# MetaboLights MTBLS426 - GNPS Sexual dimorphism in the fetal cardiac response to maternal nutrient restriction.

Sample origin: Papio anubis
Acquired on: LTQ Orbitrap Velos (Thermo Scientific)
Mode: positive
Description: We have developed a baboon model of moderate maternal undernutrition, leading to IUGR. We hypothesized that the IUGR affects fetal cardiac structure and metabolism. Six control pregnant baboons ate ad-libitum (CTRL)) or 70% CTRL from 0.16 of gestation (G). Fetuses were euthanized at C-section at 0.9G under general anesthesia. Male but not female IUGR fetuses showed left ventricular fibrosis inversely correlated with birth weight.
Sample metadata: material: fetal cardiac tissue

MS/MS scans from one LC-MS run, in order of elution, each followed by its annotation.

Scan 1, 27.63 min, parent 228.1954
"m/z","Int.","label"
"210.1852","100","C13H24NO+ loss of H2O"
"175.1480","97","C13H19+ loss of 2 H2O + NH3"
"95.0852","65","C7H11+ loss of C6H15NO2"
"228.1954","58","precursor"
"109.1010","56","C8H13+ loss of C5H13NO2"
"193.1585","53","C13H21O+ loss of H2O + NH3"
"97.1010","21","C7H13+ loss of C6H13NO2"
"211.1692","18","C13H23O2+ loss of NH3"
"133.1012","17","C10H13+ loss of C3H13NO2"
"147.1167","14","C11H15+ loss of C2H11NO2"
"151.1486","14","C11H19+ loss of C2H7NO2"
"119.0852","12","C9H11+ loss of C4H15NO2"
"137.0958","12",""
"123.1166","10","C9H15+ loss of C4H11NO2"
"111.0800","7","C7H11O+ loss of C6H15NO"
"149.1325","7","C11H17+ loss of C2H9NO2"
"93.0700","6","C7H9+ loss of C6H17NO2"
"128.9535","6",""
"107.0851","6","C8H11+ loss of C5H15NO2"
"121.1014","5","C9H13+ loss of C4H13NO2"
"135.1166","5","C10H15+ loss of C3H11NO2"
"151.1122","5","C10H15O+ loss of C3H11NO"
"165.1642","5","C12H21+ loss of CH5NO2"
"111.1163","5","C8H15+ loss of C5H11NO2"
"97.0643","4","C6H9O+ loss of C7H17NO"
"125.0969","4",""
"129.0910","4",""
"105.0703","3",""
"115.0759","3",""
"195.1644","3",""
"99.0805","3",""
"174.1368","2",""
Composition C13H26NO2+; not identified further. Class: Fatty Acyls.

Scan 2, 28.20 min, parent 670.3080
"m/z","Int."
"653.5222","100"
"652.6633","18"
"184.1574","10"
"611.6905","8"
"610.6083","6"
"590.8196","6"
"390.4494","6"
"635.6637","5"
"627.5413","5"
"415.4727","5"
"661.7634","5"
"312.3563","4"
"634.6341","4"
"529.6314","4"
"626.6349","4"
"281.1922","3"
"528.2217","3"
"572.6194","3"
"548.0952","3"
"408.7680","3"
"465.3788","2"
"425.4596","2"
No annotation.

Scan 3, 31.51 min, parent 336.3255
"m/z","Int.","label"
"319.2993","100","C22H39O+ loss of NH3"
"336.3257","85","precursor"
"301.2889","52","C22H37+ loss of H2O + NH3"
"109.1010","17","C8H13+"
"95.0852","14","C7H11+"
"123.1167","12","C9H15+"
"97.1010","12","C7H13+"
"135.1170","10","C10H15+"
"175.1482","9","C13H19+ loss of C9H23NO"
"128.1070","9","C7H14NO+"
"121.1011","8","C9H13+"
"149.1325","8","C11H17+ loss of C11H25NO"
"142.1226","7","C8H16NO+ loss of C14H26"
"137.1323","7","C10H17+ loss of C12H25NO"
"114.0913","7","C6H12NO+"
"111.1165","7","C8H15+"
"161.1325","7","C12H17+ loss of C10H25NO"
"240.2325","6","C15H30NO+ loss of C7H12"
"170.1536","6","C10H20NO+ loss of C12H22"
"184.1696","6","C11H22NO+ loss of C11H20"
"156.1383","6","C9H18NO+ loss of C13H24"
"147.1166","6","C11H15+ loss of C11H27NO"
"151.1481","6","C11H19+ loss of C11H23NO"
"226.2166","5","C14H28NO+ loss of C8H14"
"189.1642","5",""
"163.1478","5","C12H19+ loss of C10H23NO"
"198.1850","5","C12H24NO+ loss of C10H18"
"133.1013","5","C10H13+"
"205.1945","5","C15H25+ loss of C7H17NO"
"221.2268","4","C16H29+ loss of C6H13NO"
"100.0755","4","C5H10NO+"
"219.2111","4","C16H27+ loss of C6H15NO"
"165.1638","4","C12H21+ loss of C10H21NO"
"254.2474","4","C16H32NO+ loss of C6H10"
"212.2009","4",""
"139.1116","4",""
Composition C22H42NO+; not identified further.

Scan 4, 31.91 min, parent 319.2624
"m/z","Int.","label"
"319.2631","100","precursor"
"287.2368","27","C20H31O+ loss of CH4O"
"245.2262","18","C18H29+ loss of C3H6O2"
"121.1011","17","C9H13+ loss of C12H22O2"
"269.2264","15","C20H29+ loss of CH6O2"
"203.1793","13","C15H23+ loss of C6H12O2"
"235.1692","12","C15H23O2+ loss of C6H12"
"177.1638","10","C13H21+ loss of C8H14O2"
"135.1168","9","C10H15+ loss of C11H20O2"
"191.1793","8","C14H23+ loss of C7H12O2"
"163.1481","8","C12H19+ loss of C9H16O2"
"249.1847","8","C16H25O2+ loss of C5H10"
"221.1535","7","C14H21O2+ loss of C7H14"
"95.0853","7","C7H11+"
"203.1429","7","C14H19O+ loss of C7H16O"
"147.1168","7","C11H15+ loss of C10H20O2"
"259.2419","7","C19H31+ loss of C2H4O2"
"189.1272","7","C13H17O+ loss of C8H18O"
"133.1012","6","C10H13+ loss of C11H22O2"
"175.1480","6","C13H19+ loss of C8H16O2"
"161.1325","6","C12H17+ loss of C9H18O2"
"119.0854","6","C9H11+"
"107.0853","6","C8H11+"
"185.1325","6",""
"149.1325","6","C11H17+ loss of C10H18O2"
"93.0696","5","C7H9+"
"175.1119","5","C12H15O+ loss of C9H20O"
"189.1638","5","C14H21+ loss of C7H14O2"
"205.1950","5","C15H25+ loss of C6H10O2"
"109.1010","5","C8H13+"
"149.0962","5","C10H13O+ loss of C11H22O"
"171.1168","4","C13H15+ loss of C8H20O2"
"207.1379","4","C13H19O2+ loss of C8H16"
"161.0960","4","C11H13O+ loss of C10H22O"
"259.2055","4","C18H27O+ loss of C3H8O"
"137.1325","4","C10H17+ loss of C11H18O2"
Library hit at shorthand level: FA 20:4 methyl ester | C21H34O2 | [M+H]+. Belongs to fatty acid ester.

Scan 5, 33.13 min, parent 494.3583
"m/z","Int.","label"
"322.3463","100","C22H44N+ loss of C3H9O6P"
"340.3571","55","C22H46NO+ loss of C3H7O5P"
"494.3596","54","precursor"
"476.3492","33","C25H51NO5P+ loss of H2O"
"420.3231","14","C22H47NO4P+ loss of C3H6O2"
"155.0100","5","C3H8O5P+"
[M+H]+ of LPE O-20:1, C25H52NO6P.

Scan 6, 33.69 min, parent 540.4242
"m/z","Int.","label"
"340.3206","100","C21H42NO2+"
"283.2628","25","C18H35O2+"
"123.1166","22","C9H15+"
"102.0910","7","C5H12NO+"
"366.3363","6","C23H44NO2+ loss of C8H14O4"
"540.4256","5","precursor"
"300.2893","3",""
Ion C31H58NO6+, likely [M+H]+ of C31H57NO6; structure open. Class: Fatty Acyls.
Ranked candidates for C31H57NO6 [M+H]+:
  CCCCCCCCCCCCCCCC(=O)OCCN1C(C)(C)CC(OC(=O)CCC(=O)O)CC1(C)C (in silico): 22%
  none of these: 78%

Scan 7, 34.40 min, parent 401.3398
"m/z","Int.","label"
"383.3307","100","C27H43O+ loss of H2O"
"401.3409","72","precursor"
"365.3201","26","C27H41+ loss of 2 H2O"
"175.1115","12","C12H15O+"
"95.0852","9","C7H11+"
"271.2057","9","C19H27O+ loss of C8H18O"
"355.3354","8","C26H43+ loss of CH2O2"
"329.2837","8","C23H37O+ loss of C4H8O"
"189.1271","8","C13H17O+"
"257.1896","8","C18H25O+ loss of C9H20O"
"229.1582","7","C16H21O+ loss of C11H24O"
"217.1586","7","C15H21O+ loss of C12H24O"
"325.2887","6","C24H37+ loss of C3H8O2"
"109.1009","6","C8H13+"
"203.1425","5","C14H19O+ loss of C13H26O"
"215.1428","5","C15H19O+ loss of C12H26O"
"147.1171","5","C11H15+"
"253.1946","5",""
"243.1742","4",""
"205.1948","4",""
"343.3003","4",""
"133.1012","4",""
"159.1170","4",""
"239.1793","4",""
"177.1273","4",""
"199.1480","4",""
"161.1324","4",""
"247.2411","4",""
"207.2103","4",""
"149.0959","4",""
"261.2577","3",""
"123.1165","3",""
"149.1326","3",""
"231.1738","3",""
"135.1167","3",""
"111.1167","3",""
Composition C27H45O2+; not identified further. Class: Steroids and steroid derivatives.

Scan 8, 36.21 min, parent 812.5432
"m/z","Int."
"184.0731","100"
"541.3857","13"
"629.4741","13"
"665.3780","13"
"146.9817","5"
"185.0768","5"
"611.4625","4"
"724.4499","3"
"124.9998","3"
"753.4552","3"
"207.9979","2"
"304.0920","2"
Unknown.

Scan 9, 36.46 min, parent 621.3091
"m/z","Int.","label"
"621.3098","100","precursor"
"509.1850","78","C25H35O7P2+ loss of C8H16"
"279.1143","48","C15H20O3P+"
"271.2057","47","C19H27O+"
"453.1224","45","C21H27O7P2+ loss of C12H24"
"223.0518","39","C11H12O3P+"
"433.1541","35","C19H31O7P2+ loss of C14H20"
"335.1770","27",""
"215.1431","27","C15H19O+"
"213.1639","10","C16H21+"
"243.1743","8","C17H23O+"
"159.0805","8","C11H11O+"
"193.0413","7",""
"565.2475","7","C29H43O7P2+ loss of C4H8"
"397.0604","7","C17H19O7P2+"
"377.0914","6","C15H23O7P2+"
"297.1249","5","C15H22O4P+"
"147.1168","5","C11H15+"
"241.0627","5","C11H14O4P+"
"184.0731","4",""
"241.1949","4","C18H25+"
"244.9971","4","C5H11O7P2+"
"321.0284","3","C11H15O7P2+"
"197.1326","3",""
"231.0781","3",""
"295.1095","3",""
"205.0410","2",""
"121.1011","2",""
"175.0154","2",""
"281.1294","2",""
Ion C33H51O7P2+, likely [M+H]+ of C33H50O7P2; structure open. Class: Benzene and substituted derivatives.
Ranked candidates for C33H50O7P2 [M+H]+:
  CC(C)(C)c1ccc(OP2OCC3(CO2)COP(=O)(Oc2ccc(C(C)(C)C)cc2C(C)(C)C)OC3)c(C(C)(C)C)c1: 30%
  CC(C)(C)c1ccc(OP2(=O)OCC3(CO2)COP(=O)(c2ccc(C(C)(C)C)cc2C(C)(C)C)OC3)c(C(C)(C)C)c1 (in silico): 4%
  none of these: 66%

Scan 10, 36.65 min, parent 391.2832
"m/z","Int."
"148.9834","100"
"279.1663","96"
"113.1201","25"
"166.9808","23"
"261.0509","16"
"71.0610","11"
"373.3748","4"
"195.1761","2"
No annotation.

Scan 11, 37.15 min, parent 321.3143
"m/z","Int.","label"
"321.3149","100","precursor"
"303.3044","20","C22H39+ loss of H2O"
"97.1009","10","C7H13+"
"95.0852","8","C7H11+"
"109.1009","8","C8H13+"
"111.1166","7","C8H15+"
"123.1167","5","C9H15+ loss of C13H26O"
"135.1167","5","C10H15+ loss of C12H26O"
"149.1324","4","C11H17+ loss of C11H24O"
"121.1011","4","C9H13+"
"137.1325","3","C10H17+ loss of C12H24O"
"125.1324","3","C9H17+ loss of C13H24O"
"163.1481","2","C12H19+ loss of C10H22O"
"111.0803","2","C7H11O+"
"177.1638","2","C13H21+ loss of C9H20O"
"151.1480","1","C11H19+ loss of C11H22O"
"107.0853","1","C8H11+"
"191.1793","1","C14H23+ loss of C8H18O"
"97.0645","1","C6H9O+"
"233.2260","1","C17H29+ loss of C5H12O"
"247.2416","1","C18H31+ loss of C4H10O"
"125.0961","1","C8H13O+ loss of C14H28"
"139.1118","1","C9H15O+ loss of C13H26"
"165.1638","1","C12H21+ loss of C10H20O"
"221.2269","1","C16H29+ loss of C6H12O"
"205.1954","1","C15H25+ loss of C7H16O"
"219.2105","1","C16H27+ loss of C6H14O"
"237.2210","1","C16H29O+ loss of C6H12"
"113.0959","1","C7H13O+"
"207.2106","1","C15H27+ loss of C7H14O"
"99.0802","1","C6H11O+"
"179.1792","1","C13H23+ loss of C9H18O"
"93.0697","1","C7H9+"
"153.1274","1","C10H17O+ loss of C12H24"
"193.1951","1","C14H25+ loss of C8H16O"
"127.1116","1",""
Level 3: related to the [M+H-H2O]+ ion of Lactobacillic acid, CCCCCCC1CC1CCCCCCCCCC(=O)O, with +C3H6 (+42.0470 Da). Ion formula C22H41O+.

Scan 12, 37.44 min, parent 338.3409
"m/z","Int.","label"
"338.3416","100","precursor"
"321.3153","36","C22H41O+ loss of NH3"
"303.3047","35","C22H39+ loss of H2O + NH3"
"97.1009","17","C7H13+"
"111.1167","13","C8H15+"
"135.1168","12","C10H15+"
"149.1325","12","C11H17+ loss of C11H27NO"
"114.0912","11","C6H12NO+"
"128.1069","10","C7H14NO+"
"109.1010","10","C8H13+"
"95.0853","10",""
"142.1227","8","C8H16NO+ loss of C14H28"
"163.1481","8","C12H19+ loss of C10H25NO"
"121.1011","8","C9H13+"
"156.1383","7","C9H18NO+ loss of C13H26"
"100.0755","6",""
"123.1167","6","C9H15+"
"125.0961","6",""
"170.1539","6","C10H20NO+ loss of C12H24"
"184.1695","6","C11H22NO+ loss of C11H22"
"139.1118","5","C9H15O+ loss of C13H29N"
"198.1852","5","C12H24NO+ loss of C10H20"
"177.1637","5","C13H21+ loss of C9H23NO"
"212.2007","5","C13H26NO+ loss of C9H18"
"111.0804","5",""
"240.2323","5","C15H30NO+ loss of C7H14"
"153.1274","5","C10H17O+ loss of C12H27N"
"125.1325","5","C9H17+"
"226.2164","4","C14H28NO+ loss of C8H16"
"191.1794","4",""
"268.2632","4","C17H34NO+ loss of C5H10"
"137.1326","4","C10H17+"
"254.2479","4","C16H32NO+ loss of C6H12"
"97.0646","4",""
"167.1430","4","C11H19O+ loss of C11H25N"
"282.2794","3","C18H36NO+ loss of C4H8"
C22H43NO, seen as [M+H]+: FA 22:1 amide. The chain is known only by its carbons and double bonds. Class: fatty acid amide.

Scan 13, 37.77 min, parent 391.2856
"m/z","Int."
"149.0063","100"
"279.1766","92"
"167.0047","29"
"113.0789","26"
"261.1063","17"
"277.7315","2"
No annotation.

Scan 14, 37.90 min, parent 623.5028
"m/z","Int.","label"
"337.2731","100","C21H37O3+"
"95.0852","79","C7H11+"
"623.5034","72","precursor"
"119.0852","45","C9H11+"
"133.1010","41","C10H13+"
"91.0538","39","C7H7+"
"121.1008","32","C9H13+"
"109.1009","32","C8H13+"
"93.0695","31","C7H9+"
"105.0697","29","C8H9+"
"147.1171","27","C11H15+"
"107.0855","26","C8H11+"
"203.1792","26","C15H23+"
"184.0733","22","C9H12O4+•"
"123.1165","21","C9H15+"
"135.1164","21","C10H15+"
"525.3743","16",""
"161.1319","16","C12H17+"
"131.0856","15","C10H11+"
"117.0693","14","C9H9+"
"145.1013","13","C11H13+"
"149.1327","12","C11H17+"
"163.1472","12","C12H19+"
"391.2833","11","C24H39O4+"
"137.1321","11","C10H17+"
"341.3025","11",""
"175.1477","10","C13H19+"
"97.1013","10","C7H13+"
"97.0646","10","C6H9O+"
"549.4655","10","C38H61O2+ loss of C3H6O2"
"185.1310","10",""
"189.1638","9","C14H21+"
"245.2295","9",""
"263.2369","9","C18H31O+"
"159.1174","9","C12H15+"
"261.1269","7","C19H17O+"
Ion C41H67O4+, likely [M+H-H2O]+ of C41H68O5; structure open. Class: Glycerolipids.

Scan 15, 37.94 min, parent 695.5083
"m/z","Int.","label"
"512.4427","100",""
"636.4356","37","C34H64NNaO6P+ loss of C3H9N"
"146.9816","12","C2H5NaO4P+"
"695.5098","3","precursor"
"472.4493","3",""
"490.4601","2",""
[M+Na]+ of SM 32:2;O2, C37H73N2O6P.

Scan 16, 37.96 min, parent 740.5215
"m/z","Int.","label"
"184.0731","100","C5H15NO4P+"
"599.5021","30","C39H67O4+ loss of C2H8NO4P"
"95.0852","15","C7H11+"
"121.1011","14","C9H13+"
"135.1167","13","C10H15+"
"261.2209","11","C18H29O+"
"149.1324","10","C11H17+"
"93.0695","9","C7H9+"
"339.2889","9","C21H39O3+"
"107.0854","8","C8H11+"
"265.2523","8","C18H33O+"
"109.1009","8","C8H13+"
"317.2471","7","C21H33O2+"
"131.0855","7","C10H11+"
"163.1481","5","C12H19+"
"124.9997","5","C2H6O4P+"
"119.0854","5","C9H11+"
"91.0536","5","C7H7+"
"97.1008","5","C7H13+"
"161.1323","4","C12H17+"
"105.0696","4","C8H9+"
"304.2636","4","C20H34NO+"
"308.2931","4","C20H38NO+"
"145.1011","4","C11H13+"
"147.1161","4",""
"616.4994","4",""
"133.1010","4",""
"243.2114","4",""
"123.1169","4",""
"173.1325","4",""
"159.1161","3",""
"117.0696","3",""
"175.1480","2",""
"146.9813","2",""
"335.2575","2",""
"187.1487","2",""
Composition C41H75NO8P+; not identified further. Class: Glycerophospholipids.

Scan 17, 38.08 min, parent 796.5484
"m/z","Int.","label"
"184.0731","100","C5H15NO4P+"
"613.4789","19",""
"737.4708","15",""
"796.5462","10","precursor"
Level 3: related to PC 36:5, with +O (+15.9949 Da). Likely C44H78NO9P, observed as [M+H]+. Reads as an extra oxygen (hydroxylated or oxidized form).

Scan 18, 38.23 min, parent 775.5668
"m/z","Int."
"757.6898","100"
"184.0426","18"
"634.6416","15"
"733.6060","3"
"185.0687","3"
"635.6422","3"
Unassigned.
